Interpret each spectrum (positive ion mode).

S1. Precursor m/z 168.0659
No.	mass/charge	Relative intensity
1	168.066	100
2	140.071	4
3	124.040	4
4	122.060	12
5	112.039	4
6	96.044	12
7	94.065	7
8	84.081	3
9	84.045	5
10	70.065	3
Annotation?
The ion is C8H10NO3+. Confidence 0.96. Retention time: 10.5 min. Collision energy 53.
Peak assignments: 168.066 precursor; 140.071 C7H10NO2+ (CO lost); 124.040 C6H6NO2+ (C2H4O lost); 122.060 C7H8NO+ (CH2O2 lost); 112.039 C5H6NO2+ (C3H4O lost); 96.044 C5H6NO+ (C3H4O2 lost); 94.065 C6H8N+ (C2H2O3 lost); 84.081 C5H10N+ (C3O3 lost); 84.045 C4H6NO+ (C4H4O2 lost); 70.065 C4H8N+ (C4H2O3 lost)

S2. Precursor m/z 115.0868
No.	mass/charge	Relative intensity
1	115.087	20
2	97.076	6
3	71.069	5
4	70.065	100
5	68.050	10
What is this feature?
The ion is C5H11N2O+. Confidence 1.00. Retention time: 10.4 min. Collision energy 53.
Peak assignments: 115.087 precursor; 97.076 C5H9N2+ (H2O lost); 70.065 C4H8N+ (CH3NO lost); 68.050 C4H6N+ (CH5NO lost)

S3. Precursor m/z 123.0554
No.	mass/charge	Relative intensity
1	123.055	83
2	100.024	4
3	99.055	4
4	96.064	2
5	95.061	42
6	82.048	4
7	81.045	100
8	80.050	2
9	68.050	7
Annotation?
The ion is C6H7N2O+. Class: Azoles. Confidence 1.00. Retention time: 10.4 min. Collision energy 53.
Peak assignments: 123.055 precursor; 95.061 C5H7N2+ (CO lost); 81.045 C4H5N2+ (C2H2O lost); 68.050 C4H6N+ (C2HNO lost)

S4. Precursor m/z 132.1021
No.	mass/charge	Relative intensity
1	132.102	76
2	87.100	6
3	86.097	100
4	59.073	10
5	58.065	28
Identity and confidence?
Likely formula C6H13NO2 ([M+H]+, ion C6H14NO2+). Confidence 0.90. Retention time: 10.4 min. Collision energy 53.
Structure candidates for C6H13NO2 [M+H]+, most likely first: 25% Alanine betaine, CC(C(=O)[O-])[N+](C)(C)C; 6% Leucine, CC(C)CC(N)C(=O)O; 6% Isoleucine, CCC(C)C(N)C(=O)O; 63% something else
Peak assignments: 132.102 precursor; 86.097 C5H12N+ (CH2O2 lost); 58.065 C3H8N+ (C3H6O2 lost)

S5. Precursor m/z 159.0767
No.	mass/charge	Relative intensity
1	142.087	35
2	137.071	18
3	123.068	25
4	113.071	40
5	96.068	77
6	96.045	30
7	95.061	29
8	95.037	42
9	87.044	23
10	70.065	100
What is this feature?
Likely formula C6H10N2O3 ([M+H]+, ion C6H11N2O3+). Confidence 0.90. Retention time: 10.5 min. Collision energy 53.
Peak assignments: 113.071 C5H9N2O+ (CH2O2 lost); 96.045 C5H6NO+ (CH5NO2 lost); 95.061 C5H7N2+ (CH2O2 + H2O lost); 95.037 C5H5NO+•; 87.044 C4H7O2+ (C2H4N2O lost); 70.065 C4H8N+ (C2H3NO3 lost)

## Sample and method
Source given for the study: Mus musculus
Acquired on: Thermo Q Exactive Orbitrap
Preparation in this study: Stool homogenized in 50% acetonitrile, extracted with cold methanol containing labelled internal standards; 10 uL injected on HILIC (ZIC-pHILIC) LC-MS, Q Exactive Orbitrap, full scan with polarity switching, 85-1275 m/z; IDEOM processing.
Run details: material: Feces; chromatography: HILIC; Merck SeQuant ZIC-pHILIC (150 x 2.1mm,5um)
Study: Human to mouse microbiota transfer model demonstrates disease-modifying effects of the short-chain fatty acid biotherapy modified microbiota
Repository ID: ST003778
